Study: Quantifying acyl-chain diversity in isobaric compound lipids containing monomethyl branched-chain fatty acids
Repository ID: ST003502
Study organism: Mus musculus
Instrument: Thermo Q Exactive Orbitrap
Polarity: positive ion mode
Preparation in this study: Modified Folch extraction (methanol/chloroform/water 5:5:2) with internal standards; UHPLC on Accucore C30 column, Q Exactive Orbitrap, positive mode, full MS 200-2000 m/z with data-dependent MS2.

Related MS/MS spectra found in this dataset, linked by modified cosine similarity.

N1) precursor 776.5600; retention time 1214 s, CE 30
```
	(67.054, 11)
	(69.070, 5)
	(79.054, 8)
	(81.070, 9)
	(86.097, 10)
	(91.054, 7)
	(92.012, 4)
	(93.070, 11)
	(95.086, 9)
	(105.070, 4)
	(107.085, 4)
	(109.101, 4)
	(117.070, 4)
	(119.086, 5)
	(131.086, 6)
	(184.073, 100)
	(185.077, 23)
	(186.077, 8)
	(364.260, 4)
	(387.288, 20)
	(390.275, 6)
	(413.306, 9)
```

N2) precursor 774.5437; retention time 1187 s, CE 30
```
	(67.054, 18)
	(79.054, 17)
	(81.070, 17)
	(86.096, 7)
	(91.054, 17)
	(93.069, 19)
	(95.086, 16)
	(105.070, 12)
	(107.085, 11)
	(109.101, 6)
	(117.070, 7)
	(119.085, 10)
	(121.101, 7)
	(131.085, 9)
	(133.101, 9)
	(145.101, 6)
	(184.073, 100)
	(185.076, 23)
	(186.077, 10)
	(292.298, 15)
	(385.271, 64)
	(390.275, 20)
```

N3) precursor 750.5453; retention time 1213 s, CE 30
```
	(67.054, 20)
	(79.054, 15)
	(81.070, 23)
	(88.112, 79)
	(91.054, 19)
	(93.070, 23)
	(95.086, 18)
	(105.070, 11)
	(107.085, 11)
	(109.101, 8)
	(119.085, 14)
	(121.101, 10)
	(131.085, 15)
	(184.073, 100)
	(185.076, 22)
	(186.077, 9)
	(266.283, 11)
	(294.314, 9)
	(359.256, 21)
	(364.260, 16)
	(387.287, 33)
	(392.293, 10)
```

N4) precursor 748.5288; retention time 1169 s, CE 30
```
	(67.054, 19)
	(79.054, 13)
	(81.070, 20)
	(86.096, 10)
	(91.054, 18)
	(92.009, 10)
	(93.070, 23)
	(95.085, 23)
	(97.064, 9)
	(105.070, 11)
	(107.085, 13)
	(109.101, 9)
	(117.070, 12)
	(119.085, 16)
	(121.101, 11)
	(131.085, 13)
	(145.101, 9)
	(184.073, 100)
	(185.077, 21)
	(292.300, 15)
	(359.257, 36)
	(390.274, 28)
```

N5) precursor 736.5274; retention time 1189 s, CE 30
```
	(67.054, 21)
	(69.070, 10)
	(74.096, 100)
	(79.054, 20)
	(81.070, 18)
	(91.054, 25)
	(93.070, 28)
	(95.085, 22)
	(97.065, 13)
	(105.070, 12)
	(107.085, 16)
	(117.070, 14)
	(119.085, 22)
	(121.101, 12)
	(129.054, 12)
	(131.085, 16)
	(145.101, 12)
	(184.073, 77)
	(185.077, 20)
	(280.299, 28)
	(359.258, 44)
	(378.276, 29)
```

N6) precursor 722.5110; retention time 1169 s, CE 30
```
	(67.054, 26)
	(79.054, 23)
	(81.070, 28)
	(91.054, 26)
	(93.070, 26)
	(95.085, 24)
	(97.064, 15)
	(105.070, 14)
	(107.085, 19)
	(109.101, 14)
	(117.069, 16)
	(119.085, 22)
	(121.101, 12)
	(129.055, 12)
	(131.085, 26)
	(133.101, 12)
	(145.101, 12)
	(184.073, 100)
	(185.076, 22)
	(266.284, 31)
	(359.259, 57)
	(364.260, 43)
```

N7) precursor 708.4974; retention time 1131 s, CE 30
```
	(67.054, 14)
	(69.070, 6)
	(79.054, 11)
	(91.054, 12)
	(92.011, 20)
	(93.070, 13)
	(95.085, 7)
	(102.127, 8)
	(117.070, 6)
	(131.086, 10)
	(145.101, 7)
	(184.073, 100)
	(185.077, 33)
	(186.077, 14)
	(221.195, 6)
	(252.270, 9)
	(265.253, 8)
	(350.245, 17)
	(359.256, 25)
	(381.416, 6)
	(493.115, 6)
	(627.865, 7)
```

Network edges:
N5 to N4: +12.001, +C
N5 to N3: +14.018, +CH2
N6 to N5: +14.016, +CH2
N4 to N2: +26.015, +C2H2
N4 to N1: +28.031, +C2H4
N7 to N4: +40.031, +C3H4

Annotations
N5: Fragments: 378.276 C19H41NO4P+, 359.258 C23H35O3+, 280.299 C19H38N+, 184.073 C5H15NO4P+, 93.070 C7H9+, 74.096 C4H12N+. Level 3: PC O-34:6 | C42H74NO7P | [M+H]+. Only the total of carbons and double bonds is known.
N4: Composition C43H75NO7P+; not identified further. Class: Glycerophospholipids.
N3: Composition C43H77NO7P+; not identified further.
N6: Composition C41H73NO7P+; not identified further. (p = 1.00)
N2: Composition C45H77NO7P+; not identified further. Class: Glycerophospholipids.
N1: Composition C45H79NO7P+; not identified further.
N7: Fragment formulas: 359.256 C23H35O3+, 350.245 C17H37NO4P+, 184.073 C5H15NO4P+. Level 3: PC O-32:6 | C40H70NO7P | [M+H]+.
